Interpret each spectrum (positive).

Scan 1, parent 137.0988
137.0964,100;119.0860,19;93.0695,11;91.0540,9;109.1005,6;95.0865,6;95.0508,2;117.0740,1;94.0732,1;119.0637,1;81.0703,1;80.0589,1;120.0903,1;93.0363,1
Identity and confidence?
The ion is C9H13O+. Confidence 0.92. Eluted at 1.7 min.
Assigned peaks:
- 81.0703 = C6H9+ (C3H4O lost)
- 91.0540 = C7H7+ (C2H6O lost)
- 93.0695 = C7H9+ (C2H4O lost)
- 109.1005 = C8H13+ (CO lost)
- 119.0860 = C9H11+ (H2O lost)
- 137.0964 = precursor

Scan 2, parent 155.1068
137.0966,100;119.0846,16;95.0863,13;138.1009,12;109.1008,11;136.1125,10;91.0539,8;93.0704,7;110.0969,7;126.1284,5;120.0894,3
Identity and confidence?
Ion C9H15O2+, likely [M+H]+ of C9H14O2; structure open. Confidence 0.81. Eluted at 1.7 min.
Assigned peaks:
- 91.0539 = C7H7+ (C2H8O2 lost)
- 93.0704 = C7H9+ (C2H6O2 lost)
- 95.0863 = C7H11+ (C2H4O2 lost)
- 109.1008 = C8H13+ (CH2O2 lost)
- 119.0846 = C9H11+ (2 H2O lost)
- 137.0966 = C9H13O+ (H2O lost)
Structure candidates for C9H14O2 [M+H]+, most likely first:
- 0.04 5-pent-1-enyloxolan-2-one, CCCC=CC1CCC(=O)O1
- 0.03 (2-Hydroxymethyl-cyclohexyl)-acetic acid lactone, O=C1CC2CCCCC2CO1
- 0.03 Godecke, O=C1CC2(CCCCC2)CO1
- 0.90 something else

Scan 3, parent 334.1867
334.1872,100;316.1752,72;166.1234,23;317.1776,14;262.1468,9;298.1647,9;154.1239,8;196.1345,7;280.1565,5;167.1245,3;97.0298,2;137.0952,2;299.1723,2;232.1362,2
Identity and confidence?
Ion C15H28NO7+, likely [M+H]+ of C15H27NO7; structure open. Confidence 0.92. Eluted at 1.8 min.
Assigned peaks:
- 166.1234 = C10H16NO+
- 298.1647 = C15H24NO5+ (2 H2O lost)
- 316.1752 = C15H26NO6+ (H2O lost)
- 334.1872 = precursor

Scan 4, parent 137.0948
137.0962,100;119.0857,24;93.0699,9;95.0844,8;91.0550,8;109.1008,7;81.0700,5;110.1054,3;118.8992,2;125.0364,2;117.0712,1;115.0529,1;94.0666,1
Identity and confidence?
The ion is C9H13O+. Confidence 1.00. Eluted at 1.8 min.
Assigned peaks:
- 81.0700 = C6H9+ (C3H4O lost)
- 91.0550 = C7H7+ (C2H6O lost)
- 93.0699 = C7H9+ (C2H4O lost)
- 95.0844 = C7H11+ (C2H2O lost)
- 109.1008 = C8H13+ (CO lost)
- 119.0857 = C9H11+ (H2O lost)
- 137.0962 = precursor
Structure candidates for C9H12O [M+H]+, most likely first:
- 0.09 nona-2,4,7-trienal, CC=CCC=CC=CC=O
- 0.03 bicyclo[3.2.2]non-6-en-2-one, O=C1CCC2C=CC1CC2
- 0.88 something else

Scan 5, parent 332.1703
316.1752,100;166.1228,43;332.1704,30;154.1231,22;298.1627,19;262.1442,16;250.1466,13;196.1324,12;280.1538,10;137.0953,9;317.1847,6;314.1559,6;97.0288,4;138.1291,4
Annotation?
Formula C15H25NO7 ([M+H]+), rings plus double bonds: 4. No structure assigned. Eluted at 2.0 min.
Assigned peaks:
- 97.0288 = C5H5O2+
- 137.0953 = C9H13O+
- 154.1231 = C9H16NO+
- 166.1228 = C10H16NO+
- 196.1324 = C11H18NO2+
- 332.1704 = precursor

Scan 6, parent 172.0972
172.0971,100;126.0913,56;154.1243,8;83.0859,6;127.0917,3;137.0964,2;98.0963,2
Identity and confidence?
Ion C8H14NO3+, likely [M+H]+ of C8H13NO3; structure open. Likely class: Carboxylic acids and derivatives. Confidence 0.98. Eluted at 2.2 min.
Assigned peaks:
- 83.0859 = C6H11+ (C2H3NO3 lost)
- 126.0913 = C7H12NO+ (CH2O2 lost)
- 172.0971 = precursor

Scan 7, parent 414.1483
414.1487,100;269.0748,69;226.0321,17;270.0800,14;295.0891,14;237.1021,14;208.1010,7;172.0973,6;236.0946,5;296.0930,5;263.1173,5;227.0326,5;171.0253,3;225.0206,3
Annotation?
Ion C21H24N3O4S+, likely [M+H]+ of C21H23N3O4S; structure open. Likely class: Benzothiazepines. Confidence 0.95. Eluted at 2.5 min.
Assigned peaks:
- 172.0973 = C8H14NO3+
- 226.0321 = C13H8NOS+
- 236.0946 = C9H18NO4S+
- 237.1021 = C15H13N2O+
- 263.1173 = C17H15N2O+
- 269.0748 = C15H13N2OS+
- 295.0891 = C17H15N2OS+
- 414.1487 = precursor
Structure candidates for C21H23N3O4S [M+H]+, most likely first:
- 0.17 O=C(O)COCCN1CCN(C2=Nc3ccc(O)cc3Sc3ccccc32)CC1 (in silico)
- 0.83 something else

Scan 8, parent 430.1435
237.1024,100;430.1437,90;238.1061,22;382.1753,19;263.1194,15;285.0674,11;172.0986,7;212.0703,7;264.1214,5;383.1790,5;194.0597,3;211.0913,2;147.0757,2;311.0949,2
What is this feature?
Ion C21H24N3O5S+, likely [M+H]+ of C21H23N3O5S; structure open. Likely class: Benzothiazepines. Confidence 0.94. Eluted at 2.5 min.
Assigned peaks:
- 237.1024 = C15H13N2O+
- 263.1194 = C14H19N2OS+
- 285.0674 = C15H13N2O2S+
- 382.1753 = C21H24N3O4+ (OS lost)
- 430.1437 = precursor
Structure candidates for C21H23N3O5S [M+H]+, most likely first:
- 0.20 O=C(O)COCCN1CCN(C2=Nc3ccc(O)cc3S(=O)c3ccccc32)CC1 (in silico)
- 0.80 something else

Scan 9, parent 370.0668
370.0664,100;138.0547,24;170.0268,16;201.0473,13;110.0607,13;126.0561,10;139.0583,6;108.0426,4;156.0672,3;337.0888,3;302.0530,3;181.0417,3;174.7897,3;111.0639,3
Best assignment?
Ion C15H14F2N3O4S+, likely [M+H]+ of C15H13F2N3O4S; structure open. Likely class: Benzimidazoles. Confidence 0.93. Eluted at 2.7 min.
Assigned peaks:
- 126.0561 = C3H9FNO3+
- 138.0547 = C7H8NO2+
- 370.0664 = precursor
Structure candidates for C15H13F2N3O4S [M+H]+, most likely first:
- 0.30 COc1c(CS(=O)c2nc3ccc(OC(F)F)cc3[nH]2)[nH]ccc1=O
- 0.03 COc1c(CSc2nc3cc(O)c(OC(F)F)cc3[nH]2)[nH]ccc1=O (in silico)
- 0.67 something else

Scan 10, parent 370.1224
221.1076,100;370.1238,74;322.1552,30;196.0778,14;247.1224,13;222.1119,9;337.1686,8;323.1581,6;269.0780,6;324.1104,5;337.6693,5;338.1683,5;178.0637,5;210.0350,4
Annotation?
Ion C19H20N3O3S+, likely [M+H]+ of C19H19N3O3S; structure open. Likely class: Benzothiazepines. Confidence 0.92. Eluted at 3.0 min.
Assigned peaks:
- 196.0778 = C10H14NOS+
- 221.1076 = C15H13N2+
- 247.1224 = C17H15N2+
- 322.1552 = C19H20N3O2+ (OS lost)
- 370.1238 = precursor
Structure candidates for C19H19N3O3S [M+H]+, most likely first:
- 0.22 O=C(O)CN1CCN(C2=Nc3ccccc3S(=O)c3ccccc32)CC1 (in silico)
- 0.78 something else

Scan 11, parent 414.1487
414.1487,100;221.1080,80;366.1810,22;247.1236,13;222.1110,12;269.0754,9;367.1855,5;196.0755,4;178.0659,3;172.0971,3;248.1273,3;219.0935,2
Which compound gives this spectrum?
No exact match. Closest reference: Quetiapine Sulfoxide, [O-][S+]1c2ccccc2N=C(N2CCN(CCOCCO)CC2)c2ccccc21 ([M+H]+ 400.1689), shifted by +13.9793 (+O -H2). 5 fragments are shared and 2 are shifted. Likely C21H23N3O4S, observed as [M+H]+. Suggests CH2 oxidized to a carbonyl. The scaffold is a hypothesis. Eluted at 3.1 min.
Assigned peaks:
- 172.0971 = C8H14NO3+
- 219.0935 = C12H15N2S+
- 221.1080 = C15H13N2+
- 247.1236 = C17H15N2+
- 269.0754 = C15H13N2OS+
- 366.1810 = C21H24N3O3+ (OS lost)
- 414.1487 = precursor

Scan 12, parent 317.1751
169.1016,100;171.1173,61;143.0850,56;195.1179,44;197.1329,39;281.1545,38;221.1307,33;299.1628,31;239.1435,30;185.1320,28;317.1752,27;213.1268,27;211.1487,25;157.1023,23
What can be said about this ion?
The ion is C19H25O4+. Confidence 1.00. Eluted at 3.2 min.
Assigned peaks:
- 143.0850 = C11H11+
- 169.1016 = C13H13+
- 171.1173 = C13H15+
- 185.1320 = C14H17+
- 197.1329 = C15H17+
- 211.1487 = C16H19+
- 213.1268 = C15H17O+
- 221.1307 = C17H17+ (C2H8O4 lost)
- 239.1435 = C17H19O+ (C2H6O3 lost)
- 281.1545 = C19H21O2+ (2 H2O lost)
- 299.1628 = C19H23O3+ (H2O lost)
- 317.1752 = precursor

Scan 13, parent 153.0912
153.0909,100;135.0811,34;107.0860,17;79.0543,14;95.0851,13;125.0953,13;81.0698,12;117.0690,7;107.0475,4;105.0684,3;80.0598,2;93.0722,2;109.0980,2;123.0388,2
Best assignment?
Ion C9H13O2+, likely [M+H]+ of C9H12O2; structure open. Confidence 0.95. Eluted at 3.2 min.
Assigned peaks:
- 79.0543 = C6H7+ (C3H6O2 lost)
- 81.0698 = C6H9+ (C3H4O2 lost)
- 95.0851 = C7H11+ (C2H2O2 lost)
- 107.0860 = C8H11+ (CH2O2 lost)
- 117.0690 = C9H9+ (2 H2O lost)
- 125.0953 = C8H13O+ (CO lost)
- 135.0811 = C9H11O+ (H2O lost)
- 153.0909 = precursor

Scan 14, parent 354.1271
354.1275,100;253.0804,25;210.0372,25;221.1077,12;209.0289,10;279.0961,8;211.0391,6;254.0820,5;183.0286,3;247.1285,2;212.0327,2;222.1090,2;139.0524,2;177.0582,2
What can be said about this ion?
Ion C19H20N3O2S+, likely [M+H]+ of C19H19N3O2S; structure open. Likely class: Benzothiazepines. Confidence 0.97. Eluted at 3.3 min.
Assigned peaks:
- 139.0524 = C3H11N2O2S+
- 209.0289 = C13H7NS+•
- 210.0372 = C13H8NS+
- 221.1077 = C15H13N2+
- 253.0804 = C15H13N2S+
- 279.0961 = C17H15N2S+ (C2H5NO2 lost)
- 354.1275 = precursor
Structure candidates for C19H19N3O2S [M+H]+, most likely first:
- 0.21 O=C(O)CN1CCN(C2=Nc3ccccc3Sc3ccccc32)CC1 (in silico)
- 0.79 something else

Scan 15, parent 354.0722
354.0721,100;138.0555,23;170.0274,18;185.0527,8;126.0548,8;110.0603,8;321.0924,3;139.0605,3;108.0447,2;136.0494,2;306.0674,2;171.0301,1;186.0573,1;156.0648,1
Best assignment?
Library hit: 4'-O-Demethyl pantoprazole sulfide; C15H13F2N3O3S; [M+H]+; COc1c(CSc2nc3ccc(OC(F)F)cc3[nH]2)[nH]ccc1=O. Eluted at 3.4 min.
Assigned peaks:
- 185.0527 = C8H7F2N2O+ (piece *c1nc2ccc(OC(F)F)cc2[nH]1)
- 306.0674 = C14H10F2N3O3+ (CH4S lost)
- 321.0924 = C15H13F2N3O3+•
- 354.0721 = precursor

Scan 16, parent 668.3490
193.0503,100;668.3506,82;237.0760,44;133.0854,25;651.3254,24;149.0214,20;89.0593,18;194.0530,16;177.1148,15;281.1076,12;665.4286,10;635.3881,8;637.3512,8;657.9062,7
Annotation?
Ion C30H54NO15+, likely [M+NH4]+ of C30H50O15; structure open. Likely class: Benzene and substituted derivatives. Confidence 0.91. Eluted at 3.6 min.
Assigned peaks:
- 89.0593 = C4H9O2+
- 177.1148 = C11H15NO+•
- 193.0503 = C10H9O4+
- 237.0760 = C12H13O5+
- 668.3506 = precursor

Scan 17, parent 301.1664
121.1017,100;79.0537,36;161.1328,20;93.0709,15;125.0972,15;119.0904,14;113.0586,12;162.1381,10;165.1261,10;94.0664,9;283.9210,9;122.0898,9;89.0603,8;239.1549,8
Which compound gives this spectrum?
The ion is C15H25O6+. Possibly formed in the source. Confidence 0.93. Eluted at 4.6 min.
Assigned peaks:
- 79.0537 = C6H7+
- 89.0603 = C4H9O2+
- 113.0586 = C6H9O2+
- 121.1017 = C9H13+
- 161.1328 = C12H17+
- 165.1261 = C11H17O+

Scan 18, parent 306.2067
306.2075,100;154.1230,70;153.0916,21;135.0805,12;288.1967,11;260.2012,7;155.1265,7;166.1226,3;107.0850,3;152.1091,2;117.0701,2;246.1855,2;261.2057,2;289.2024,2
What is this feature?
The ion is C18H28NO3+. Confidence 1.00. Eluted at 5.2 min.
Assigned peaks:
- 135.0805 = C9H11O+
- 153.0916 = C9H13O2+
- 154.1230 = C9H16NO+
- 260.2012 = C17H26NO+ (CH2O2 lost)
- 288.1967 = C18H26NO2+ (H2O lost)
- 306.2075 = precursor

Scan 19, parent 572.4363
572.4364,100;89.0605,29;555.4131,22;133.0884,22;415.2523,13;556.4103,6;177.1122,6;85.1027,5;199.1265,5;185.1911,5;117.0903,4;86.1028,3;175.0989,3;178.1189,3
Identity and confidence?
The ion is C28H62NO10+. Confidence 0.99. Eluted at 5.9 min.
Assigned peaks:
- 89.0605 = C4H9O2+
- 117.0903 = C6H13O2+
- 177.1122 = C8H17O4+
- 415.2523 = C18H39O10+
- 572.4364 = precursor

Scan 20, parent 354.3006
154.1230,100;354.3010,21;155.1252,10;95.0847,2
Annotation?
The ion is C21H40NO3+. Confidence 0.97. Eluted at 6.7 min.
Assigned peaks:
- 154.1230 = C9H16NO+
- 354.3010 = precursor

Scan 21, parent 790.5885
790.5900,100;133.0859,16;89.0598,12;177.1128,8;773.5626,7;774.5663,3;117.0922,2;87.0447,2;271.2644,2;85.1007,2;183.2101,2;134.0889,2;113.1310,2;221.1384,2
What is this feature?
Ion C39H84NO14+, likely [M+NH4]+ of C39H80O14; structure open. Likely class: Organooxygen compounds. Confidence 0.91. Eluted at 6.8 min.
Assigned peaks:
- 85.1007 = C6H13+
- 87.0447 = C4H7O2+
- 89.0598 = C4H9O2+
- 177.1128 = C8H17O4+
- 183.2101 = C13H27+
- 221.1384 = C10H21O5+
- 773.5626 = C39H81O14+ (NH3 lost)
- 790.5900 = precursor
Structure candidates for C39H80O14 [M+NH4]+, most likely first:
- 0.37 CCCCCCCCCCCCCOCCOCCOCCOCCOCCOCCOCCOCCOCCOCCOCCOCCOCCO
- 0.06 CC(C)CCCCCCCCCCOCCOCCOCCOCCOCCOCCOCCOCCOCCOCCOCCOCCOCCO
- 0.57 something else

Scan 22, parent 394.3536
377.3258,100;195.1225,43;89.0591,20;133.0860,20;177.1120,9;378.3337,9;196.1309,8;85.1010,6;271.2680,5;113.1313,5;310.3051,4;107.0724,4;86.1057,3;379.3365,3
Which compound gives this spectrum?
Ion C21H48NO5+, likely [M+NH4]+ of C21H44O5; structure open. Confidence 0.91. Eluted at 7.0 min.
Assigned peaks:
- 85.1010 = C6H13+
- 113.1313 = C8H17+
- 195.1225 = C8H19O5+
- 377.3258 = C21H45O5+ (NH3 lost)
Structure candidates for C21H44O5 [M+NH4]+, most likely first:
- 0.25 2-[2-[2-(2-tridecoxyethoxy)ethoxy]ethoxy]ethanol, CCCCCCCCCCCCCOCCOCCOCCOCCO
- 0.03 2-[2-[2-[2-(11-methyldodecoxy)ethoxy]ethoxy]ethoxy]ethanol, CC(C)CCCCCCCCCCOCCOCCOCCOCCO
- 0.72 something else

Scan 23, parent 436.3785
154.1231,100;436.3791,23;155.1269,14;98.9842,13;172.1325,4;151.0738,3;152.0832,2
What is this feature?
Ion C27H50NO3+, likely [M+H]+ of C27H49NO3; structure open. Confidence 0.98. Eluted at 7.9 min.
Assigned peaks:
- 154.1231 = C9H16NO+
- 436.3791 = precursor

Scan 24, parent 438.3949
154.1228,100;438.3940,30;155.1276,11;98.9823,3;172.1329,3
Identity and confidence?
Ion C27H52NO3+, likely [M+H]+ of C27H51NO3; structure open. Likely class: Carboxylic acids and derivatives. Confidence 1.00. Eluted at 8.4 min.
Assigned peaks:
- 154.1228 = C9H16NO+
- 438.3940 = precursor
Structure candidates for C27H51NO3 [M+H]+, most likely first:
- 0.23 CCCCCCCCCCCCCCCCCC(=O)NCC1(CC(=O)O)CCCCC1 (in silico)
- 0.77 something else

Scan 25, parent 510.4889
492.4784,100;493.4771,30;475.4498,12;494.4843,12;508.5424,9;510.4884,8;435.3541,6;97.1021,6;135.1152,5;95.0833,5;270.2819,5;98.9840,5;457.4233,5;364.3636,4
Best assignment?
Ion C32H64NO3+, likely [M+H]+ of C32H63NO3; structure open. Confidence 0.92. Eluted at 9.4 min.
Assigned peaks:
- 475.4498 = C32H59O2+ (H2O + NH3 lost)
- 492.4784 = C32H62NO2+ (H2O lost)
- 510.4884 = precursor

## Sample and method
Organism or sample type: Homo sapiens
Mass spectrometer: maXis
Study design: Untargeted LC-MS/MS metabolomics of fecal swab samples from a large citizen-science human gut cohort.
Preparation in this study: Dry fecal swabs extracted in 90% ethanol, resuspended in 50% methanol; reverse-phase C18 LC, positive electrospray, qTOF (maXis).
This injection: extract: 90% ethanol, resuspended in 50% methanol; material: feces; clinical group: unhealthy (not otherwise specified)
Title: AmericanGut3K dataset
